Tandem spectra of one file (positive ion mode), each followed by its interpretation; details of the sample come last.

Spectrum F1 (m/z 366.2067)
• mz:366.2065 ab:100 "C23H28NO3+ precursor"
• mz:230.0813 ab:66 "C13H12NO3+"
• mz:199.1691 ab:22
• mz:244.0969 ab:12 "C14H14NO3+"
• mz:258.1125 ab:5 "C15H16NO3+"
• mz:284.1279 ab:5 "C17H18NO3+ (loss of C6H10)"
• mz:272.1284 ab:3 "C16H18NO3+ (loss of C7H10)"
• mz:249.1482 ab:3 "C15H21O3+"
• mz:95.0855 ab:3 "C7H11+"
• mz:310.1442 ab:3 "C19H20NO3+ (loss of C4H8)"
• mz:81.0700 ab:3 "C6H9+"
• mz:256.0970 ab:2
• mz:267.1588 ab:2
• mz:133.1010 ab:2
• mz:93.0699 ab:2
• mz:107.0855 ab:2
• mz:105.0699 ab:2
• mz:145.1012 ab:2
• mz:119.0855 ab:2
• mz:83.0492 ab:2
• mz:296.1284 ab:2
• mz:159.1166 ab:2
• mz:270.1124 ab:2
• mz:231.1376 ab:2
• mz:121.0649 ab:2
• mz:121.1013 ab:2
• mz:109.1013 ab:2
• mz:299.2006 ab:2
What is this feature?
Ion formula C23H28NO3+; adduct and structure open. Confidence 0.93. RT = 606 s

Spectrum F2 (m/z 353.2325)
• mz:135.0439 ab:100 "C8H7O2+"
• mz:221.1534 ab:73 "C14H21O2+"
• mz:124.9998 ab:28
• mz:95.0855 ab:28 "C7H11+"
• mz:81.0700 ab:27 "C6H9+"
• mz:121.1011 ab:27
• mz:107.0856 ab:26 "C8H11+"
• mz:109.1012 ab:26 "C8H13+"
• mz:93.0700 ab:22 "C7H9+"
• mz:149.1325 ab:20 "C11H17+"
• mz:119.0854 ab:19 "C9H11+"
• mz:133.1011 ab:19
• mz:87.0804 ab:17 "C5H11O+"
• mz:159.1167 ab:17 "C12H15+"
• mz:123.0803 ab:16
• mz:105.0697 ab:15 "C8H9+"
• mz:145.1013 ab:15 "C11H13+"
• mz:336.2249 ab:15
• mz:123.1169 ab:14 "C9H15+"
• mz:311.2117 ab:14
• mz:95.0491 ab:13 "C6H7O+"
• mz:231.0654 ab:13
• mz:109.0648 ab:13 "C7H9O+"
• mz:135.1166 ab:13 "C10H15+"
• mz:111.0806 ab:13 "C7H11O+"
• mz:147.1167 ab:13 "C11H15+"
• mz:213.0520 ab:12
• mz:135.0802 ab:12
Annotation?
Ion formula C20H33O5+; adduct and structure open. Confidence 1.00. RT = 608 s

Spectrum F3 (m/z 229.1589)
• mz:229.1587 ab:100 "C16H21O+ precursor"
• mz:95.0855 ab:15 "C7H11+"
• mz:123.0804 ab:11
• mz:133.0648 ab:11 "C9H9O+ (loss of C7H12)"
• mz:131.0856 ab:11 "C10H11+ (loss of C6H10O)"
• mz:109.0647 ab:8 "C7H9O+"
• mz:119.0855 ab:7 "C9H11+"
• mz:159.0804 ab:7 "C11H11O+ (loss of C5H10)"
• mz:211.1480 ab:6 "C16H19+ (loss of H2O)"
• mz:145.1012 ab:5 "C11H13+ (loss of C5H8O)"
• mz:187.1116 ab:5 "C13H15O+ (loss of C3H6)"
• mz:159.1170 ab:5 "C12H15+ (loss of C4H6O)"
• mz:173.0957 ab:4 "C12H13O+ (loss of C4H8)"
• mz:201.1275 ab:4 "C14H17O+ (loss of C2H4)"
• mz:133.1007 ab:4
• mz:169.1009 ab:4 "C13H13+ (loss of C3H8O)"
• mz:105.0699 ab:4 "C8H9+"
• mz:171.1168 ab:3 "C13H15+ (loss of C3H6O)"
• mz:157.1007 ab:3 "C12H13+ (loss of C4H8O)"
• mz:81.0699 ab:3 "C6H9+"
• mz:183.1171 ab:3 "C14H15+ (loss of C2H6O)"
• mz:107.0855 ab:3 "C8H11+"
• mz:109.1011 ab:3 "C8H13+"
• mz:185.1325 ab:3 "C14H17+ (loss of C2H4O)"
• mz:135.0805 ab:3
• mz:93.0698 ab:2 "C7H9+"
• mz:211.1115 ab:2
• mz:173.1327 ab:2 "C13H17+ (loss of C3H4O)"
Which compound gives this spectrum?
Ion formula C16H21O+; adduct and structure open. Confidence 1.00. RT = 612 s

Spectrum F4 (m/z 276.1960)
• mz:276.1960 ab:100 "C17H26NO2+ precursor"
• mz:124.0393 ab:25 "C6H6NO2+"
• mz:138.0549 ab:12 "C7H8NO2+"
• mz:166.0863 ab:6 "C9H12NO2+"
• mz:192.1016 ab:6 "C11H14NO2+ (loss of C6H12)"
• mz:152.0706 ab:4 "C8H10NO2+"
• mz:206.1175 ab:2 "C12H16NO2+ (loss of C5H10)"
• mz:235.1693 ab:2 "C15H23O2+ (loss of C2H3N)"
• mz:164.0706 ab:1 "C9H10NO2+"
• mz:180.1016 ab:1 "C10H14NO2+ (loss of C7H12)"
• mz:258.1924 ab:1
• mz:111.1168 ab:1
• mz:178.0857 ab:1
• mz:95.0856 ab:1
• mz:150.0542 ab:1
• mz:105.0700 ab:1
• mz:119.0856 ab:1
• mz:112.0393 ab:1
• mz:133.1011 ab:1
• mz:148.1202 ab:1
• mz:147.1167 ab:1
• mz:81.0701 ab:1
• mz:160.1199 ab:1
• mz:109.1013 ab:1
• mz:83.0857 ab:1
What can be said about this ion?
Likely formula C17H25NO2 ([M+H]+, ion C17H26NO2+). Confidence 0.90. RT = 614 s.
Chance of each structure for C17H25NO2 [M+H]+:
  CCC1Oc2cc[nH]c(=O)c2C2C(C)CC(C)CC12C (20%)
  CC1CC(C)C2c3c(ccn(O)c3=O)CC(C)C2(C)C1 (9%)
  other (71%)

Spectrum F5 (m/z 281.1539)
• mz:281.1533 ab:100 "C19H21O2+ precursor"
• mz:263.1433 ab:59 "C19H19O+ (loss of H2O)"
• mz:95.0856 ab:52 "C7H11+"
• mz:175.0755 ab:50 "C11H11O2+"
• mz:209.1535 ab:43
• mz:249.1488 ab:39
• mz:81.0701 ab:38 "C6H9+"
• mz:109.1014 ab:36 "C8H13+"
• mz:165.0910 ab:35 "C10H13O2+"
• mz:105.0336 ab:34 "C7H5O+"
• mz:121.1013 ab:29
• mz:235.1487 ab:29 "C18H19+ (loss of CH2O2)"
• mz:151.1117 ab:27 "C10H15O+"
• mz:263.2373 ab:27
• mz:107.0857 ab:26 "C8H11+"
• mz:263.2015 ab:26
• mz:119.0857 ab:24 "C9H11+"
• mz:137.0597 ab:23 "C8H9O2+"
• mz:135.1167 ab:22 "C10H15+"
• mz:133.1013 ab:22
• mz:193.1222 ab:21 "C12H17O2+ (loss of C7H4)"
• mz:123.1168 ab:20 "C9H15+"
• mz:113.0961 ab:20 "C7H13O+"
• mz:163.1483 ab:20
• mz:93.0698 ab:20 "C7H9+"
• mz:105.0700 ab:19 "C8H9+"
• mz:147.1169 ab:19 "C11H15+"
• mz:221.1900 ab:19
Best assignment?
Ion formula C19H21O2+; adduct and structure open. Confidence 0.99. RT = 621 s

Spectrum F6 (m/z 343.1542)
• mz:163.0753 ab:100 "C10H11O2+"
• mz:105.0335 ab:74 "C7H5O+"
• mz:325.2162 ab:19
• mz:297.2212 ab:4
• mz:95.0856 ab:3
• mz:95.0492 ab:2
What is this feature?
Ion formula C20H23O5+; adduct and structure open. Likely class: Benzene and substituted derivatives. Confidence 0.99. RT = 628 s

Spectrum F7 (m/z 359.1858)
• mz:231.1381 ab:100 "C15H19O2+"
• mz:259.1330 ab:88 "C16H19O3+"
• mz:199.1117 ab:77 "C14H15O+"
• mz:83.0493 ab:70 "C5H7O+"
• mz:171.1169 ab:18 "C13H15+"
• mz:227.1068 ab:16 "C15H15O2+"
• mz:277.1434 ab:10 "C16H21O4+ (loss of C5H6O)"
• mz:359.1845 ab:9 "C21H27O5+ precursor"
• mz:201.1273 ab:8 "C14H17O+"
• mz:121.0648 ab:7 "C8H9O+"
• mz:143.0856 ab:7 "C11H11+"
• mz:327.1590 ab:5 "C20H23O4+ (loss of CH4O)"
• mz:184.0882 ab:5
• mz:181.1011 ab:4 "C14H13+"
• mz:93.0699 ab:4
• mz:203.1431 ab:4
• mz:129.0698 ab:4
• mz:105.0336 ab:4
• mz:156.0934 ab:3
• mz:189.0910 ab:3
• mz:121.1010 ab:3
• mz:171.0804 ab:3
• mz:157.1012 ab:3
• mz:105.0700 ab:3
• mz:95.0855 ab:3
• mz:157.0650 ab:3
• mz:107.0855 ab:3
• mz:145.1012 ab:3
What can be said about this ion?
Ion formula C21H27O5+; adduct and structure open. Confidence 1.00. RT = 629 s

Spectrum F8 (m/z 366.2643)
• mz:317.2111 ab:100 "C20H29O3+ (loss of CH7NO)"
• mz:299.2007 ab:18 "C20H27O2+ (loss of CH9NO2)"
• mz:257.1900 ab:17 "C18H25O+"
• mz:325.1778 ab:17
• mz:275.2009 ab:17 "C18H27O2+ (loss of C3H9NO2)"
• mz:121.1011 ab:12
• mz:215.1792 ab:11 "C16H23+"
• mz:85.0650 ab:11 "C5H9O+"
• mz:163.1119 ab:10 "C11H15O+"
• mz:89.0598 ab:10
• mz:109.1013 ab:8 "C8H13+"
• mz:277.2159 ab:8 "C18H29O2+ (loss of C3H7NO2)"
• mz:173.1328 ab:8 "C13H17+"
• mz:95.0856 ab:7 "C7H11+"
• mz:81.0701 ab:7 "C6H9+"
• mz:159.1168 ab:7 "C12H15+"
• mz:107.0856 ab:7 "C8H11+"
• mz:133.1010 ab:7
• mz:119.0856 ab:6 "C9H11+"
• mz:195.1229 ab:6
• mz:99.0806 ab:6 "C6H11O+"
• mz:85.1014 ab:6 "C6H13+"
• mz:187.1481 ab:6 "C14H19+"
• mz:147.1170 ab:6 "C11H15+"
• mz:133.0861 ab:6
• mz:239.1792 ab:6 "C18H23+"
• mz:123.1166 ab:5 "C9H15+"
• mz:93.0698 ab:5 "C7H9+"
Annotation?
Ion formula C21H36NO4+; adduct and structure open. Confidence 0.98. RT = 629 s

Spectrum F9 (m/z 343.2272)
• mz:163.0754 ab:100 "C10H11O2+"
• mz:105.0336 ab:67 "C7H5O+"
• mz:231.1381 ab:55 "C15H19O2+"
• mz:343.2257 ab:45 "C22H31O3+ precursor"
• mz:97.1012 ab:41 "C7H13+"
• mz:158.1176 ab:31
• mz:325.2163 ab:26 "C22H29O2+ (loss of H2O)"
• mz:95.0856 ab:24 "C7H11+"
• mz:81.0701 ab:20 "C6H9+"
• mz:109.1012 ab:19 "C8H13+"
• mz:121.1013 ab:18
• mz:107.0856 ab:15 "C8H11+"
• mz:119.0855 ab:14 "C9H11+"
• mz:93.0699 ab:14 "C7H9+"
• mz:293.2482 ab:13
• mz:133.1012 ab:12
• mz:145.1014 ab:11 "C11H13+"
• mz:159.1168 ab:10 "C12H15+"
• mz:135.1168 ab:9 "C10H15+"
• mz:105.0699 ab:9 "C8H9+"
• mz:147.1169 ab:9 "C11H15+"
• mz:123.1169 ab:8 "C9H15+"
• mz:157.1015 ab:8 "C12H13+"
• mz:161.1327 ab:8 "C12H17+"
• mz:83.0856 ab:7 "C6H11+"
• mz:83.0493 ab:7 "C5H7O+"
• mz:282.2428 ab:7
• mz:97.0649 ab:7 "C6H9O+"
Best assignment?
Ion formula C22H31O3+; adduct and structure open. Confidence 1.00. RT = 630 s

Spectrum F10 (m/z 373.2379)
• mz:93.0700 ab:100 "C7H9+"
• mz:107.0856 ab:70 "C8H11+"
• mz:121.1013 ab:58
• mz:149.1326 ab:44 "C11H17+"
• mz:81.0701 ab:42 "C6H9+"
• mz:253.1953 ab:37 "C19H25+"
• mz:165.0912 ab:30 "C10H13O2+"
• mz:159.1170 ab:25 "C12H15+"
• mz:373.2366 ab:22 "C23H33O4+ precursor"
• mz:281.1902 ab:19 "C20H25O+ (loss of C3H8O3)"
• mz:95.0856 ab:19 "C7H11+"
• mz:197.1325 ab:17 "C15H17+"
• mz:145.1011 ab:16 "C11H13+"
• mz:79.0545 ab:14 "C6H7+"
• mz:91.0543 ab:12 "C7H7+"
• mz:133.1012 ab:12
• mz:119.0856 ab:12 "C9H11+"
• mz:105.0700 ab:11 "C8H9+"
• mz:109.1013 ab:11 "C8H13+"
• mz:147.1169 ab:10 "C11H15+"
• mz:157.1014 ab:9 "C12H13+"
• mz:183.1170 ab:9 "C14H15+"
• mz:123.1169 ab:9 "C9H15+"
• mz:211.1483 ab:8 "C16H19+"
• mz:171.1169 ab:8 "C13H15+"
• mz:313.2173 ab:7 "C21H29O2+ (loss of C2H4O2)"
• mz:169.1011 ab:7 "C13H13+"
• mz:173.1329 ab:7 "C13H17+"
What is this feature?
Ion formula C23H33O4+; adduct and structure open. Confidence 1.00. RT = 636 s

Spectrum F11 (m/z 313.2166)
• mz:313.2162 ab:100 "C21H29O2+ precursor"
• mz:253.1953 ab:87 "C19H25+ (loss of C2H4O2)"
• mz:281.1898 ab:47 "C20H25O+ (loss of CH4O)"
• mz:95.0856 ab:42 "C7H11+"
• mz:159.1170 ab:32 "C12H15+"
• mz:81.0701 ab:32 "C6H9+"
• mz:107.0857 ab:27 "C8H11+"
• mz:121.1013 ab:27
• mz:145.1013 ab:25 "C11H13+"
• mz:197.1327 ab:25 "C15H17+"
• mz:109.1013 ab:23 "C8H13+"
• mz:91.0543 ab:23 "C7H7+"
• mz:93.0699 ab:22 "C7H9+"
• mz:119.0857 ab:20 "C9H11+"
• mz:133.1012 ab:18
• mz:105.0700 ab:18 "C8H9+"
• mz:280.1461 ab:16
• mz:157.1014 ab:16 "C12H13+"
• mz:295.1691 ab:15
• mz:211.1482 ab:14 "C16H19+"
• mz:183.1168 ab:14 "C14H15+"
• mz:123.1169 ab:14 "C9H15+"
• mz:147.1167 ab:14 "C11H15+"
• mz:83.0858 ab:13 "C6H11+"
• mz:171.1169 ab:13 "C13H15+"
• mz:169.1012 ab:13 "C13H13+"
• mz:85.1013 ab:11 "C6H13+"
• mz:173.1322 ab:11 "C13H17+"
Identity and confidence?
Ion formula C21H29O2+; adduct and structure open. Confidence 1.00. RT = 637 s

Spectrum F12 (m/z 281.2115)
• mz:249.1850 ab:100 "C16H25O2+ (loss of CH4O)"
• mz:207.1745 ab:71 "C14H23O+ (loss of C3H6O2)"
• mz:221.1902 ab:57 "C15H25O+ (loss of C2H4O2)"
• mz:133.1013 ab:53
• mz:189.1639 ab:49 "C14H21+ (loss of C3H8O3)"
• mz:161.0962 ab:41
• mz:95.0856 ab:41 "C7H11+"
• mz:81.0701 ab:38 "C6H9+"
• mz:93.0700 ab:36 "C7H9+"
• mz:107.0856 ab:34 "C8H11+"
• mz:83.0493 ab:34 "C5H7O+"
• mz:109.1013 ab:33 "C8H13+"
• mz:281.2120 ab:32 "C17H29O3+ precursor"
• mz:105.0700 ab:31 "C8H9+"
• mz:119.0856 ab:30 "C9H11+"
• mz:249.1282 ab:29
• mz:121.1012 ab:28
• mz:109.0648 ab:28 "C7H9O+"
• mz:147.1169 ab:27 "C11H15+"
• mz:231.1746 ab:25 "C16H23O+ (loss of CH6O2)"
• mz:147.0805 ab:21
• mz:135.1169 ab:19 "C10H15+"
• mz:139.0753 ab:18
• mz:97.0648 ab:16 "C6H9O+"
• mz:123.1169 ab:16 "C9H15+"
• mz:97.1012 ab:16
• mz:83.0857 ab:15 "C6H11+"
• mz:123.0805 ab:15
Best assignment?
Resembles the [M+H]+ spectrum of Methyl jasmonate (CCC=CCC1C(=O)CCC1CC(=O)OC, m/z 225.1485); the precursor differs by +C4H8. That gives C17H28O3 ([M+H]+). The formula is firmer than the structure. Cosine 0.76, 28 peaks. RT = 645 s

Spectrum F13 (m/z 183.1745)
• mz:85.0649 ab:100 "C5H9O+ (loss of C7H14)"
• mz:183.1743 ab:32 "C12H23O+ precursor"
• mz:95.0856 ab:18 "C7H11+ (loss of C5H12O)"
• mz:113.9637 ab:17
• mz:81.0701 ab:16 "C6H9+"
• mz:109.1013 ab:9 "C8H13+ (loss of C4H10O)"
• mz:131.9744 ab:8
• mz:124.0505 ab:8
• mz:113.0962 ab:6 "C7H13O+ (loss of C5H10)"
• mz:99.0806 ab:5 "C6H11O+ (loss of C6H12)"
• mz:159.9695 ab:5
• mz:85.1012 ab:5 "C6H13+ (loss of C6H10O)"
• mz:83.0857 ab:5 "C6H11+"
• mz:147.1170 ab:4
• mz:165.1272 ab:3
• mz:127.1117 ab:3
• mz:123.1168 ab:2
• mz:141.9588 ab:2
• mz:107.0856 ab:2
• mz:90.9476 ab:2
• mz:121.1013 ab:2
• mz:123.0808 ab:2
• mz:93.0700 ab:2
Which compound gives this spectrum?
Likely formula C12H22O ([M+H]+, ion C12H23O+). Confidence 0.85. RT = 646 s.
Chance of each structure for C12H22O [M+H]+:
  2-methylundec-2-en-4-one, CCCCCCCC(=O)C=C(C)C (18%)
  3-methylundec-2-en-4-one, CC=C(C)C(=O)CCCCCCC (4%)
  other (78%)

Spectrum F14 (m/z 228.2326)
• mz:228.2324 ab:100 "C14H30NO+ precursor"
• mz:95.0856 ab:9 "C7H11+"
• mz:175.1476 ab:4
• mz:83.0856 ab:4 "C6H11+"
• mz:85.1012 ab:3 "C6H13+"
• mz:97.1014 ab:3 "C7H13+"
• mz:134.9621 ab:3
• mz:93.0699 ab:3 "C7H9+"
• mz:119.9753 ab:3
• mz:172.1205 ab:3
• mz:116.1066 ab:2 "C6H14NO+"
• mz:190.1602 ab:2
What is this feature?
Likely formula C14H29NO ([M+H]+, ion C14H30NO+). Confidence 0.95. RT = 648 s.
Chance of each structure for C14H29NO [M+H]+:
  Tetradecanamide, CCCCCCCCCCCCCC(N)=O (37%)
  other (63%)

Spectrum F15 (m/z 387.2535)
• mz:99.0442 ab:100 "C5H7O2+"
• mz:387.2524 ab:78 "C24H35O4+ precursor"
• mz:149.1326 ab:33 "C11H17+"
• mz:119.0856 ab:32 "C9H11+"
• mz:81.0700 ab:32 "C6H9+"
• mz:95.0856 ab:31 "C7H11+"
• mz:93.0700 ab:30 "C7H9+"
• mz:121.1013 ab:29
• mz:109.1013 ab:29 "C8H13+"
• mz:107.0856 ab:27 "C8H11+"
• mz:159.1172 ab:24 "C12H15+"
• mz:105.0701 ab:23 "C8H9+"
• mz:173.1328 ab:23 "C13H17+"
• mz:145.1015 ab:20 "C11H13+"
• mz:147.1167 ab:20 "C11H15+"
• mz:133.1010 ab:19
• mz:135.1169 ab:18 "C10H15+"
• mz:369.2823 ab:17
• mz:369.2403 ab:17
• mz:109.0649 ab:16 "C7H9O+"
• mz:157.1015 ab:15 "C12H13+"
• mz:229.1589 ab:14 "C16H21O+"
• mz:171.1167 ab:13 "C13H15+"
• mz:125.0961 ab:13 "C8H13O+"
• mz:175.1123 ab:13 "C12H15O+"
• mz:177.1270 ab:13 "C12H17O+"
• mz:281.1903 ab:13 "C20H25O+"
• mz:131.0858 ab:13 "C10H11+"
What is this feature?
Ion formula C24H35O4+; adduct and structure open. Likely class: Steroids and steroid derivatives. Confidence 1.00. RT = 649 s

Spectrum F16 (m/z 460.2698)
• mz:442.2589 ab:100 "C26H36NO5+ (loss of H2O)"
• mz:201.1638 ab:95 "C15H21+"
• mz:460.2692 ab:59 "C26H38NO6+ precursor"
• mz:203.1796 ab:55 "C15H23+"
• mz:200.0554 ab:37 "C8H10NO5+"
• mz:202.0710 ab:27 "C8H12NO5+"
• mz:241.1953 ab:25 "C18H25+"
• mz:242.1018 ab:24 "C11H16NO5+"
• mz:109.1013 ab:19 "C8H13+"
• mz:217.1953 ab:18 "C16H25+"
• mz:228.0863 ab:17 "C10H14NO5+"
• mz:246.0611 ab:16
• mz:147.1169 ab:16 "C11H15+"
• mz:215.1797 ab:16 "C16H23+"
• mz:107.0856 ab:15 "C8H11+"
• mz:95.0856 ab:14 "C7H11+"
• mz:159.1169 ab:14 "C12H15+"
• mz:119.0856 ab:13 "C9H11+"
• mz:160.0607 ab:13 "C6H10NO4+"
• mz:163.1483 ab:13 "C12H19+"
• mz:171.1172 ab:12 "C13H15+"
• mz:156.0655 ab:12 "C7H10NO3+"
• mz:133.1012 ab:12
• mz:121.1012 ab:11
• mz:145.1013 ab:11 "C11H13+"
• mz:149.1327 ab:10 "C11H17+"
• mz:187.1485 ab:10 "C14H19+"
• mz:161.1327 ab:10 "C12H17+"
Identity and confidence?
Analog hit: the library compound | CC=C(C)C1C=CC2CC(C)CC(C)C2C1C(O)=C1C(=O)NC(CC(C)(O)C(=O)O)C1=O | [M+H]+ | delta +14.0157 | +CH2. Formula C26H37NO6, [M+H]+. The link is tentative. RT = 650 s

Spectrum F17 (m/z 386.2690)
• mz:239.1795 ab:100 "C18H23+"
• mz:201.1637 ab:93 "C15H21+"
• mz:368.2590 ab:92 "C24H34NO2+ (loss of H2O)"
• mz:354.2431 ab:81 "C23H32NO2+ (loss of CH4O)"
• mz:124.0394 ab:53 "C6H6NO2+"
• mz:139.0390 ab:51 "C7H7O3+"
• mz:203.1796 ab:48 "C15H23+"
• mz:336.2323 ab:38 "C23H30NO+ (loss of CH6O2)"
• mz:156.0656 ab:35 "C7H10NO3+"
• mz:207.1015 ab:34 "C12H15O3+"
• mz:241.1952 ab:31 "C18H25+"
• mz:109.1013 ab:30 "C8H13+"
• mz:96.0444 ab:28 "C5H6NO+"
• mz:171.1167 ab:27 "C13H15+"
• mz:223.1489 ab:23 "C17H19+"
• mz:298.1814 ab:22
• mz:128.0707 ab:22 "C6H10NO2+"
• mz:119.0855 ab:20 "C9H11+"
• mz:157.0496 ab:19
• mz:215.1796 ab:19 "C16H23+"
• mz:291.2100 ab:19 "C22H27+ (loss of C2H9NO3)"
• mz:95.0856 ab:18 "C7H11+"
• mz:159.1169 ab:17 "C12H15+"
• mz:126.0551 ab:16 "C6H8NO2+"
• mz:107.0857 ab:16 "C8H11+"
• mz:237.1635 ab:15 "C18H21+"
• mz:187.1479 ab:15 "C14H19+"
• mz:87.0442 ab:15 "C4H7O2+"
What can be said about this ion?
Ion formula C24H36NO3+; adduct and structure open. Confidence 0.99. RT = 652 s.
Chance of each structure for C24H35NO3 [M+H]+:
  Ascosalipyrrolidinone B, CC=C(C)C1C(C)=CC2CC(C)CC(C)C2C1C(=O)C1=CC(C)(OC)NC1=O (17%)
  CC=C(C)C1C(C)=CC2(C)CC(C)CCC2C1C(=O)C1=CC(C)(OC)NC1=O (in silico) (4%)
  other (79%)

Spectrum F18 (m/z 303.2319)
• mz:285.2213 ab:100 "C20H29O+ (loss of H2O)"
• mz:119.0855 ab:59 "C9H11+"
• mz:303.2284 ab:39 "C20H31O2+ precursor"
• mz:135.0804 ab:31
• mz:81.0700 ab:31 "C6H9+"
• mz:205.1588 ab:25 "C14H21O+ (loss of C6H10O)"
• mz:257.2264 ab:25 "C19H29+ (loss of CH2O2)"
• mz:95.0855 ab:25 "C7H11+"
• mz:107.0855 ab:25 "C8H11+"
• mz:267.2107 ab:23 "C20H27+ (loss of 2 H2O)"
• mz:161.0961 ab:22 "C11H13O+"
• mz:121.1012 ab:21
• mz:189.1274 ab:19 "C13H17O+"
• mz:123.1168 ab:19 "C9H15+"
• mz:147.1168 ab:18 "C11H15+"
• mz:109.1012 ab:17 "C8H13+"
• mz:217.1588 ab:17 "C15H21O+ (loss of C5H10O)"
• mz:159.1169 ab:17 "C12H15+"
• mz:133.1011 ab:16
• mz:145.1011 ab:15 "C11H13+"
• mz:173.1326 ab:14 "C13H17+"
• mz:201.1636 ab:11 "C15H21+"
• mz:105.0698 ab:11 "C8H9+"
• mz:161.1325 ab:11 "C12H17+"
• mz:175.1119 ab:11 "C12H15O+"
• mz:93.0699 ab:11 "C7H9+"
• mz:187.1481 ab:10 "C14H19+"
• mz:135.1167 ab:10 "C10H15+"
Identity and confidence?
Ion formula C20H31O2+; adduct and structure open. Confidence 1.00. RT = 652 s

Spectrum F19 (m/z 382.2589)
• mz:305.2110 ab:100 "C19H29O3+ (loss of C2H7NO2)"
• mz:89.0598 ab:41
• mz:103.0390 ab:22 "C4H7O3+"
• mz:221.1536 ab:22 "C14H21O2+"
• mz:365.3159 ab:19
• mz:185.1534 ab:19 "C11H21O2+"
• mz:90.0631 ab:18
• mz:253.1434 ab:17 "C14H21O4+"
• mz:249.1484 ab:15 "C15H21O3+"
• mz:133.0859 ab:12
• mz:155.1433 ab:12 "C10H19O+"
• mz:151.0755 ab:10 "C9H11O2+"
• mz:85.1013 ab:9 "C6H13+"
• mz:134.0892 ab:8
• mz:123.1168 ab:8 "C9H15+"
• mz:196.1263 ab:8
• mz:197.1273 ab:8
• mz:91.0635 ab:8
• mz:133.0644 ab:7 "C9H9O+"
• mz:277.2148 ab:6
• mz:139.1118 ab:6 "C9H15O+"
• mz:207.1383 ab:6 "C13H19O2+"
• mz:121.1011 ab:6
• mz:197.0807 ab:5 "C10H13O4+"
• mz:81.0700 ab:5 "C6H9+"
• mz:359.0283 ab:5
• mz:95.0856 ab:5 "C7H11+"
• mz:195.1227 ab:5 "C8H19O5+"
Annotation?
Ion formula C21H36NO5+; adduct and structure open. Confidence 0.93. RT = 654 s

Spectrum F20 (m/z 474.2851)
• mz:456.2735 ab:100 "C27H38NO5+ (loss of H2O)"
• mz:215.1792 ab:45 "C16H23+"
• mz:474.2833 ab:44 "C27H40NO6+ precursor"
• mz:121.1011 ab:42
• mz:217.1953 ab:39 "C16H25+"
• mz:243.2106 ab:32 "C18H27+"
• mz:95.0855 ab:31 "C7H11+"
• mz:255.2108 ab:31 "C19H27+"
• mz:133.1011 ab:31
• mz:107.0856 ab:30 "C8H11+"
• mz:109.1012 ab:29 "C8H13+"
• mz:123.1168 ab:26 "C9H15+"
• mz:200.0554 ab:25 "C8H10NO5+"
• mz:81.0700 ab:25 "C6H9+"
• mz:115.0755 ab:23 "C6H11O2+"
• mz:135.1168 ab:22 "C10H15+"
• mz:119.0854 ab:21 "C9H11+"
• mz:97.0648 ab:20 "C6H9O+"
• mz:145.1010 ab:20 "C11H13+"
• mz:147.1168 ab:20 "C11H15+"
• mz:159.1169 ab:20 "C12H15+"
• mz:228.0860 ab:20 "C10H14NO5+"
• mz:173.1323 ab:18 "C13H17+"
• mz:93.0699 ab:17 "C7H9+"
• mz:177.1638 ab:17 "C13H21+"
• mz:175.1481 ab:16 "C13H19+"
• mz:187.1481 ab:15 "C14H19+"
• mz:161.1323 ab:15 "C12H17+"
Best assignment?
Ion formula C27H40NO6+; adduct and structure open. Confidence 0.99. RT = 657 s

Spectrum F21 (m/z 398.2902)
• mz:117.0545 ab:100 "C5H9O3+"
• mz:255.1224 ab:37 "C13H19O5+"
• mz:149.0961 ab:15 "C10H13O+"
• mz:85.1012 ab:14 "C6H13+"
• mz:349.2364 ab:11 "C21H33O4+ (loss of CH7NO)"
• mz:121.0648 ab:10 "C8H9O+"
• mz:177.0910 ab:10 "C11H13O2+"
• mz:133.0647 ab:7 "C9H9O+"
• mz:135.0804 ab:4
• mz:81.0699 ab:4 "C6H9+"
• mz:95.0854 ab:4
• mz:109.1014 ab:4
• mz:121.1011 ab:4
• mz:107.0857 ab:4
• mz:165.0913 ab:3
• mz:105.0697 ab:3
• mz:381.3367 ab:3
• mz:93.0699 ab:2
• mz:363.2896 ab:2
What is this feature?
Likely formula C22H36O5 ([M+NH4]+, ion C22H40NO5+). Likely class: Phenol ethers. Confidence 0.97. RT = 663 s

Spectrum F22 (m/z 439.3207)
• mz:353.2473 ab:100 "C24H33O2+ (loss of C5H10O)"
• mz:439.3184 ab:62 "C29H43O3+ precursor"
• mz:297.1853 ab:25 "C20H25O2+"
• mz:109.1012 ab:24 "C8H13+"
• mz:95.0854 ab:21 "C7H11+"
• mz:121.1012 ab:15
• mz:119.0855 ab:13 "C9H11+"
• mz:107.0852 ab:12 "C8H11+"
• mz:93.0698 ab:11 "C7H9+"
• mz:133.1008 ab:10
• mz:147.1167 ab:10 "C11H15+"
• mz:149.1327 ab:10 "C11H17+"
• mz:81.0702 ab:10 "C6H9+"
• mz:195.1369 ab:9
• mz:105.0697 ab:8 "C8H9+"
• mz:173.1328 ab:8 "C13H17+"
• mz:79.0544 ab:8 "C6H7+"
• mz:145.1011 ab:8 "C11H13+"
• mz:159.1162 ab:8 "C12H15+"
• mz:327.1979 ab:7
• mz:123.1165 ab:7 "C9H15+"
• mz:161.1323 ab:7 "C12H17+"
• mz:213.1643 ab:7 "C16H21+"
• mz:421.3526 ab:7
• mz:175.1119 ab:6 "C12H15O+"
• mz:111.0804 ab:6 "C7H11O+"
• mz:83.0855 ab:6 "C6H11+"
• mz:103.0668 ab:6
Best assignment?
Ion formula C29H43O3+; adduct and structure open. Confidence 0.97. RT = 672 s

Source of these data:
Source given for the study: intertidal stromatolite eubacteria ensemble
MS platform: Q Exactive
Preparation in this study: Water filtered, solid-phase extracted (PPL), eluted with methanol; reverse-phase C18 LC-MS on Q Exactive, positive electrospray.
Site: S4
Method: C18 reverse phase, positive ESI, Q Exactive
Extract: methanol (100%)
Material: pool water (dissolved organic matter)
Setting: stromatolite barrage pool
Data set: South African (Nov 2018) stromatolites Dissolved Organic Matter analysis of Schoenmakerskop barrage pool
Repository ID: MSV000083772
